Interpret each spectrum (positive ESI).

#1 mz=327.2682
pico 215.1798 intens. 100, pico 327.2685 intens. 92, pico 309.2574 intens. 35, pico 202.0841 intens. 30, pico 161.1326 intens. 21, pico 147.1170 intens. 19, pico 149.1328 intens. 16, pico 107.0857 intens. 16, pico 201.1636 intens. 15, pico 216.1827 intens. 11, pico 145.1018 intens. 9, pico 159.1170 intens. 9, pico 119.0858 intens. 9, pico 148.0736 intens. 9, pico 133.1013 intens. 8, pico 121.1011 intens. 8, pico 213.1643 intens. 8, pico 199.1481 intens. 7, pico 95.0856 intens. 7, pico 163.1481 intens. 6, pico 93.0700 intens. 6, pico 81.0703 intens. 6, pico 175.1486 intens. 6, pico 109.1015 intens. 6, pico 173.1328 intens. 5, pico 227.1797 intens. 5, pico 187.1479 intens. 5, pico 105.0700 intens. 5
Assigned ions: 309.2574 C23H33+, 215.1798 C16H23+, 161.1326 C12H17+, 149.1328 C11H17+, 147.1170 C11H15+, 107.0857 C8H11+. Composition C23H35O+; not identified further. (p = 1.00). Elutes at 5.2 min.

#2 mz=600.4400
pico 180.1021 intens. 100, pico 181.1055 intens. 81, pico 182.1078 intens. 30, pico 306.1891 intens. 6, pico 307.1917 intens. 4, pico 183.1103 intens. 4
Unknown. Elutes at 5.2 min.

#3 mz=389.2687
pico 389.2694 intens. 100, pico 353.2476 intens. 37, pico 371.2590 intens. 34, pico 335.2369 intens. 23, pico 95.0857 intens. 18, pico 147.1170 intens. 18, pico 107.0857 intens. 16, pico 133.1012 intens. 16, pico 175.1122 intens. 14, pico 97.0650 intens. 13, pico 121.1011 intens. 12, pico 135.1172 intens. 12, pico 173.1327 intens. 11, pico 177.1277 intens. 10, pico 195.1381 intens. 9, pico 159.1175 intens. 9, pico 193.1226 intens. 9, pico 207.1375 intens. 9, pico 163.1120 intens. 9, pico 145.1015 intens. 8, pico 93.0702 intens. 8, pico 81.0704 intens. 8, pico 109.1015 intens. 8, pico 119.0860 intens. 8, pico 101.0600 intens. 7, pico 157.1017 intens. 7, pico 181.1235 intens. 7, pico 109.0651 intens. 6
Peaks explained: 371.2590 C24H35O3+, 353.2476 C24H33O2+. Composition C24H37O4+; not identified further. (p = 1.00). Elutes at 5.2 min.
Possible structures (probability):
  CC(CCC(=O)O)C1CCC2C3C(=O)C(O)C4CC(O)CCC4(C)C3CCC12C as [M+H-H2O]+: 0.30
  9(11),(5beta)-Cholenic acid-3alpha-ol-12-one, CC(CCC(=O)O)C1CCC2C3CCC4CC(O)CCC4(C)C3=CC(=O)C12C as [M+H]+: 0.07
  3beta-Hydroxy-11-oxo-5beta-chol-8-en-24-oic Acid, CC(CCC(=O)O)C1CCC2C3=C(C(=O)CC21C)C1(C)CCC(O)CC1CC3 as [M+H]+: 0.05
  3,6-Diketocholanic acid, CC(CCC(=O)O)C1CCC2C3CC(=O)C4CC(=O)CCC4(C)C3CCC12C as [M+H]+: 0.04
  not listed: 0.54

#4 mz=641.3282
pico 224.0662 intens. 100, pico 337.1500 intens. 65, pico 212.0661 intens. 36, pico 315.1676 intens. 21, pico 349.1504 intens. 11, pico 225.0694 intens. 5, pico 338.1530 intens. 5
Unknown. Elutes at 5.2 min.

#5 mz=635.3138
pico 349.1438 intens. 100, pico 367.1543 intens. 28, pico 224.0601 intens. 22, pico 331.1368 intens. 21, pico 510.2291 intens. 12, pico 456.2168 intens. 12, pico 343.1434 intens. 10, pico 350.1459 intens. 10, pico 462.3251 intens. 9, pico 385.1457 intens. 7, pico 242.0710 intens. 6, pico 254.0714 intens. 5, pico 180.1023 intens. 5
Not annotated. Elutes at 5.2 min.

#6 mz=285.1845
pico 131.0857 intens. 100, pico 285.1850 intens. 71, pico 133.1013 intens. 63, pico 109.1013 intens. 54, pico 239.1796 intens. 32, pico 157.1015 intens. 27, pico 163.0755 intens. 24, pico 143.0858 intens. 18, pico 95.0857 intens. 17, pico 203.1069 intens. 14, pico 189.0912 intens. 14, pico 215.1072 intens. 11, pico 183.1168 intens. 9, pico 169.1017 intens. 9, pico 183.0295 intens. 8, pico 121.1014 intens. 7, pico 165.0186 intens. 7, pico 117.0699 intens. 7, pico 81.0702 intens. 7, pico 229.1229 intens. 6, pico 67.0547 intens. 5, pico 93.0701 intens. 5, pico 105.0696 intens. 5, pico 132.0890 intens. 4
Main product ions: 133.1013 C10H13+, 131.0857 C10H11+. Composition C19H25O2+; not identified further. (p = 1.00). Elutes at 5.2 min.

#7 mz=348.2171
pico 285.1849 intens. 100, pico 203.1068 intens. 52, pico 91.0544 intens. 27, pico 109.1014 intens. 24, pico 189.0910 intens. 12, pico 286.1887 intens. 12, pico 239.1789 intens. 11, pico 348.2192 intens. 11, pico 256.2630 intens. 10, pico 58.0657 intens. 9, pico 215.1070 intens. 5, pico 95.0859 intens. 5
Peaks explained: 285.1849 C19H25O2+, 203.1068 C13H15O2+, 109.1014 C8H13+, 91.0544 C7H7+. Likely formula C20H26O4 ([M+NH4]+, ion C20H30NO4+). Class: Prenol lipids. (p = 0.97). Elutes at 5.2 min.
Possible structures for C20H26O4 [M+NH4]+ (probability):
  CC(C(=O)O)c1ccc2c(c1)CCC1C(C)(C(=O)O)CCCC21C: 0.36
  not listed: 0.64

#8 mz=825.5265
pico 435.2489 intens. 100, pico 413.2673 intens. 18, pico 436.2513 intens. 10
No annotation. Elutes at 5.2 min.

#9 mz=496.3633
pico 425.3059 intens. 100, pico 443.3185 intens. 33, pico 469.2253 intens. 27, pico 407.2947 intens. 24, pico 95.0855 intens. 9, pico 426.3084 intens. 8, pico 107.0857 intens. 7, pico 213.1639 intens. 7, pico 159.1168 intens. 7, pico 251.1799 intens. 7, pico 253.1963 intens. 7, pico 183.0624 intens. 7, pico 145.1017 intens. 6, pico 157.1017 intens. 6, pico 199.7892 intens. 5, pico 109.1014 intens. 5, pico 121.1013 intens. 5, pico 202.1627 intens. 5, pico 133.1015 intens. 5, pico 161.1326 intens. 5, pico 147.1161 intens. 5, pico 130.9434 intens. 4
Peaks explained: 425.3059 C28H41O3+, 407.2947 C28H39O2+, 213.1639 C16H21+, 159.1168 C12H15+, 107.0857 C8H11+, 95.0855 C7H11+. Likely formula C28H46O6 ([M+NH4]+, ion C28H50NO6+). (p = 0.93). Elutes at 5.2 min.
Possible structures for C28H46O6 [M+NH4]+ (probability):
  CC(CC=CC(CO)CC(=O)O)C1CCC2C3C(O)CC4CC(O)CCC4(C)C3CC(O)C12C: 0.17
  not listed: 0.83

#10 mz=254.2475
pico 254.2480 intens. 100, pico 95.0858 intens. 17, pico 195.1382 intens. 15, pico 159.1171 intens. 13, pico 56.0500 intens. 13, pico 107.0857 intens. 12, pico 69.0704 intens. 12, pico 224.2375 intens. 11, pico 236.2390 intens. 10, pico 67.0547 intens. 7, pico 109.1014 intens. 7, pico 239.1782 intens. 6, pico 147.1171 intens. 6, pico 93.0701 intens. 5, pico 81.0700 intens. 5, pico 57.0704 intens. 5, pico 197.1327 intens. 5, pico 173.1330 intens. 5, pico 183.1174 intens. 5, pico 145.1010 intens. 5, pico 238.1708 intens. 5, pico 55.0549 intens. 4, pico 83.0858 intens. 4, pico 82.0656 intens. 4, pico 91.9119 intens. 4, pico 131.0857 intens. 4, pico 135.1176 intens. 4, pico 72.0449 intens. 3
Fragments: 95.0858 C7H11+, 56.0500 C3H6N+. Composition C16H32NO+; not identified further. (p = 0.91). Elutes at 5.2 min.

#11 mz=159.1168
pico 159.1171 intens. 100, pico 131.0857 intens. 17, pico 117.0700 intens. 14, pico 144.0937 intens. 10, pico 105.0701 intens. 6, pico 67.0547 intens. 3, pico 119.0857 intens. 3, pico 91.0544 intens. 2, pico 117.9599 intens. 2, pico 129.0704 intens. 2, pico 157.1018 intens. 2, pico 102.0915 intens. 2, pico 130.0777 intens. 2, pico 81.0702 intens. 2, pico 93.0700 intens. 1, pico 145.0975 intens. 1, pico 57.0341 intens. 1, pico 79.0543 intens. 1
Assigned ions: 131.0857 C10H11+, 117.0700 C9H9+. Composition C12H15+; not identified further. (p = 1.00). Elutes at 5.3 min.

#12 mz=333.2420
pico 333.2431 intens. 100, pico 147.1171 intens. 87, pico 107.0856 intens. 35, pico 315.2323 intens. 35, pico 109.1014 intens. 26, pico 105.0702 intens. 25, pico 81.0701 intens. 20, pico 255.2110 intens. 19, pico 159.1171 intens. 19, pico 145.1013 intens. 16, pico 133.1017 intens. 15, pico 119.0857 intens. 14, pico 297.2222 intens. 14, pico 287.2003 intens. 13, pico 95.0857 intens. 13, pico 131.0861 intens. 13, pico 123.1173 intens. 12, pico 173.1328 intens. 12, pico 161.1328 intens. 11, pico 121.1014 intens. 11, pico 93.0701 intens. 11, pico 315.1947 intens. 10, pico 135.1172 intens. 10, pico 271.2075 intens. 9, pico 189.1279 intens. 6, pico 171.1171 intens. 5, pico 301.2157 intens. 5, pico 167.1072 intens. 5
Assigned ions: 315.2323 C21H31O2+, 147.1171 C11H15+, 109.1014 C8H13+, 107.0856 C8H11+, 105.0702 C8H9+, 81.0701 C6H9+. Likely formula C21H32O3 ([M+H]+, ion C21H33O3+). (p = 0.85). Elutes at 5.3 min.
Possible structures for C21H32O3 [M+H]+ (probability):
  Alfaxalone, CC(=O)C1CCC2C3CCC4CC(O)CCC4(C)C3C(=O)CC12C: 0.30
  CC(=O)C1=CCC2C3CCC4CC(O)C(O)CC4(C)C3CCC12C: 0.13
  21-Hydroxypregnenolone, CC12CCC(O)CC1=CCC1C2CCC2(C)C(C(=O)CO)CCC12: 0.12
  CC(=O)C1CCC2C3CC(O)=C4CC(O)CCC4(C)C3CCC12C: 0.08
  not listed: 0.37

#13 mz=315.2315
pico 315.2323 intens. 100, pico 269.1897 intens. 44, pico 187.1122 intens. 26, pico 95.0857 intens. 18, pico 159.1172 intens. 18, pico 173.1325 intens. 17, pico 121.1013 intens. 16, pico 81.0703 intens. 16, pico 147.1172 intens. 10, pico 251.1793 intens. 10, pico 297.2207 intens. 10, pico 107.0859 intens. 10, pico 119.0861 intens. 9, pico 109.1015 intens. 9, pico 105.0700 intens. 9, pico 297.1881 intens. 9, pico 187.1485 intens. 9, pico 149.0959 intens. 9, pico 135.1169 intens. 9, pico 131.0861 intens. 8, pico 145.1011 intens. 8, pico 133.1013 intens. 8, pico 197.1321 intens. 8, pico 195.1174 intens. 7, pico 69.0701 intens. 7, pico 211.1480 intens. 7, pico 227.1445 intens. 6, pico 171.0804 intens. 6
Peaks explained: 269.1897 C19H25O+, 187.1122 C13H15O+. Composition C21H31O2+; not identified further. (p = 1.00). Elutes at 5.3 min.

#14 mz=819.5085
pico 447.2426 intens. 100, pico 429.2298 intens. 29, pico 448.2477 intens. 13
Unknown. Elutes at 5.3 min.

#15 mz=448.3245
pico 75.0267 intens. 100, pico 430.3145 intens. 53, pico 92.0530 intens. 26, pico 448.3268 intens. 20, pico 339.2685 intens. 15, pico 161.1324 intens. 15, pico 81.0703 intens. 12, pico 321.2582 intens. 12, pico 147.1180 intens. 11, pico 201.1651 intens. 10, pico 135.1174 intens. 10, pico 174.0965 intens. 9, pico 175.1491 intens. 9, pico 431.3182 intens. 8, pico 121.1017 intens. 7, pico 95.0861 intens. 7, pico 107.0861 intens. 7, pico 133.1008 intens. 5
Main product ions: 430.3145 C27H44NOS+, 75.0267 C3H7S+. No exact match. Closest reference: Met-HDCA, CSCCC(NC(=O)CCC(C)C1CCC2C3CC(O)C4CC(O)CCC4(C)C3CCC12C)C(=O)O ([M+H-H2O]+ 506.3299), shifted by -58.0055 (-C2H2O2). 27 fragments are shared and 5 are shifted. Ion formula C27H46NO2S+. The scaffold is a hypothesis. Elutes at 5.3 min.

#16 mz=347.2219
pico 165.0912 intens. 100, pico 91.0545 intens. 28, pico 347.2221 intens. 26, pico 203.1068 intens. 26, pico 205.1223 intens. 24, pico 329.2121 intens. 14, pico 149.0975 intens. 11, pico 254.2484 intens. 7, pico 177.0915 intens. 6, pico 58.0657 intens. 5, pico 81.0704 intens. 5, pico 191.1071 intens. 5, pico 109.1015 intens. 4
Likely formula C21H30O4 ([M+H]+, ion C21H31O4+). Class: Benzopyrans. (p = 0.84). Elutes at 5.3 min.
Possible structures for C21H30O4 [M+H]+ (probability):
  7'-carboxy-alpha-tocotrienol, CC(=CCCC1(C)CCc2c(C)c(O)c(C)c(C)c2O1)CCC(=O)O: 0.44
  CCOC(=O)C(C)=CCCC1(C)CCc2c(C)c(O)c(C)c(C)c2O1: 0.17
  CC(=O)Oc1c(C)c(C)c2c(c1C)CCC(C)(CCCC1(C)CO1)O2: 0.04
  not listed: 0.35

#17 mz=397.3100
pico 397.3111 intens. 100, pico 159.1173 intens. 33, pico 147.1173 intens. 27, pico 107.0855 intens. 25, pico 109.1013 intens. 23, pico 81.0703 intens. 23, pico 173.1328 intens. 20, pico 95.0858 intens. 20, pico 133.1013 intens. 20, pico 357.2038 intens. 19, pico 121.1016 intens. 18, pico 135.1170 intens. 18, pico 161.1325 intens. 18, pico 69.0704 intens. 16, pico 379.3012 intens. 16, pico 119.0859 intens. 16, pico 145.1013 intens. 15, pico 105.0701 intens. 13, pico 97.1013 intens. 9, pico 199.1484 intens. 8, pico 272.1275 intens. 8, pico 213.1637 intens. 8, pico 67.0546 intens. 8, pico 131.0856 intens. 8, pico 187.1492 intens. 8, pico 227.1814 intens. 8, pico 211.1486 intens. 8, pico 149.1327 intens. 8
Assigned ions: 159.1173 C12H15+, 147.1173 C11H15+, 107.0855 C8H11+. Composition C27H41O2+; not identified further. (p = 1.00). Elutes at 5.3 min.

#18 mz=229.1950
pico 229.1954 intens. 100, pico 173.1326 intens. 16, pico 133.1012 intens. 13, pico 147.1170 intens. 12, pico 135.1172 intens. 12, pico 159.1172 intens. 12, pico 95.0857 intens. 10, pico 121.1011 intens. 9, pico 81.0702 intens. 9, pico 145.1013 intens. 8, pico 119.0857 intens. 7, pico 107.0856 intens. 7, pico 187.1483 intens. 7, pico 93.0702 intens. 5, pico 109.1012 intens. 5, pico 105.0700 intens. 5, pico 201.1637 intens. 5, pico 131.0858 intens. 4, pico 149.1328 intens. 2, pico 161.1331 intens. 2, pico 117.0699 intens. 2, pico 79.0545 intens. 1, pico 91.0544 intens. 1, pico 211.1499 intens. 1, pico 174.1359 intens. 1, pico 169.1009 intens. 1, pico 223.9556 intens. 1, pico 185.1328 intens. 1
Fragment formulas: 173.1326 C13H17+, 133.1012 C10H13+. Composition C17H25+; not identified further. (p = 0.99). Elutes at 5.3 min.

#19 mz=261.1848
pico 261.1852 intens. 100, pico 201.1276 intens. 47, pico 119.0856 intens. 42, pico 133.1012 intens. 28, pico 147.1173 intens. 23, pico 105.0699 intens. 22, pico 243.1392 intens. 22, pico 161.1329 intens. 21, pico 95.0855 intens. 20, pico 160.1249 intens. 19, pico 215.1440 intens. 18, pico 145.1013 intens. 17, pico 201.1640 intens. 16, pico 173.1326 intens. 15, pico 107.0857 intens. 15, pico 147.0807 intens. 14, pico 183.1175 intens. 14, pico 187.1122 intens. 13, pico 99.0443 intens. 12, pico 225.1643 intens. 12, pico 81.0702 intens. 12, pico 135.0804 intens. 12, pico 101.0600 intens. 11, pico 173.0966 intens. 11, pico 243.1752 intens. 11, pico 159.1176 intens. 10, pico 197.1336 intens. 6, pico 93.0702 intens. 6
Composition C17H25O2+; not identified further. (p = 0.98). Elutes at 5.3 min.

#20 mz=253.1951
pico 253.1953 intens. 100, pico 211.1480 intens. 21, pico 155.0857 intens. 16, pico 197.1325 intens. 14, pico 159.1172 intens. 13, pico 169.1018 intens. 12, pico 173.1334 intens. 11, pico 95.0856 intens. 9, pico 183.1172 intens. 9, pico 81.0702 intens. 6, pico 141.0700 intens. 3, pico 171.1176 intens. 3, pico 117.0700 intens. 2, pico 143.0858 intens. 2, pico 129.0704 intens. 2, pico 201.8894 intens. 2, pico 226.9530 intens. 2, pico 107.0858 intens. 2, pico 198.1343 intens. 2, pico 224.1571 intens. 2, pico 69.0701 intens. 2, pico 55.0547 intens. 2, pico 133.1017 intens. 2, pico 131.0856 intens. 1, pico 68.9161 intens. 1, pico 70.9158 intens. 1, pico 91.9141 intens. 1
Peaks explained: 211.1480 C16H19+, 155.0857 C12H11+. Composition C19H25+; not identified further. (p = 1.00). Elutes at 5.4 min.

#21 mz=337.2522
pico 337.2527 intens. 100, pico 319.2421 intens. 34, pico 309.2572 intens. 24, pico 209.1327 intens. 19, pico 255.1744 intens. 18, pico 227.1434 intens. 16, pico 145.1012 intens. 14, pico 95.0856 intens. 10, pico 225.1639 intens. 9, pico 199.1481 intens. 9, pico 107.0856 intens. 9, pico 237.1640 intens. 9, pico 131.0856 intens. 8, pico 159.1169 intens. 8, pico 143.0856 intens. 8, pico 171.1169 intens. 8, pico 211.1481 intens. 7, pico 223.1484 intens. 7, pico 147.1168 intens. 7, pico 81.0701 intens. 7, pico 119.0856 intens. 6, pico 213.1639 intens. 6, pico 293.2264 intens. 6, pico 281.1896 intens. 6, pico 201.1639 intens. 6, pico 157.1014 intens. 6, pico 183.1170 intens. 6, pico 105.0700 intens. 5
Main product ions: 319.2421 C24H31+, 309.2572 C23H33+, 255.1744 C18H23O+, 209.1327 C16H17+. Composition C24H33O+; not identified further. (p = 0.90). Elutes at 5.4 min.

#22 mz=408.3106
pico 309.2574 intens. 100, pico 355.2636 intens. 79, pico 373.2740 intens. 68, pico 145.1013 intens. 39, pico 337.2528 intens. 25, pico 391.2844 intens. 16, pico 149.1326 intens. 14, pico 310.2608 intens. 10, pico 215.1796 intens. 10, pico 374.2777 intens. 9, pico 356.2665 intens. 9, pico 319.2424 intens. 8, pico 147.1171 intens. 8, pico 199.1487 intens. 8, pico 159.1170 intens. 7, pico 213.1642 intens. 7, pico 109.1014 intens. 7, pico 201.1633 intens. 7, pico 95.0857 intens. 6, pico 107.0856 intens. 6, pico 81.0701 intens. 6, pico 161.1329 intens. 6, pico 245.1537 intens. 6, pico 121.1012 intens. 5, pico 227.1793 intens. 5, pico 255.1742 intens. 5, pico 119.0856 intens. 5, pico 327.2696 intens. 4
Fragment formulas: 373.2740 C24H37O3+, 355.2636 C24H35O2+, 309.2574 C23H33+, 145.1013 C11H13+. Level 3: C24H38O4 | [M+NH4]+ | 12-Ketolithocholic acid or isomer | CC(CCC(=O)O)C1CCC2C3CCC4CC(O)CCC4(C)C3CC(=O)C12C. Elutes at 5.4 min.

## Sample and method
Species: Rattus norvegicus
MS platform: Q Exactive
Preparation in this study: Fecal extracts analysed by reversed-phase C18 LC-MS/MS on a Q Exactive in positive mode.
Run details: treatment: prebiotic diet; setting: normal light-dark cycle; material: feces
Study: ONR Primary - Rat - fecal
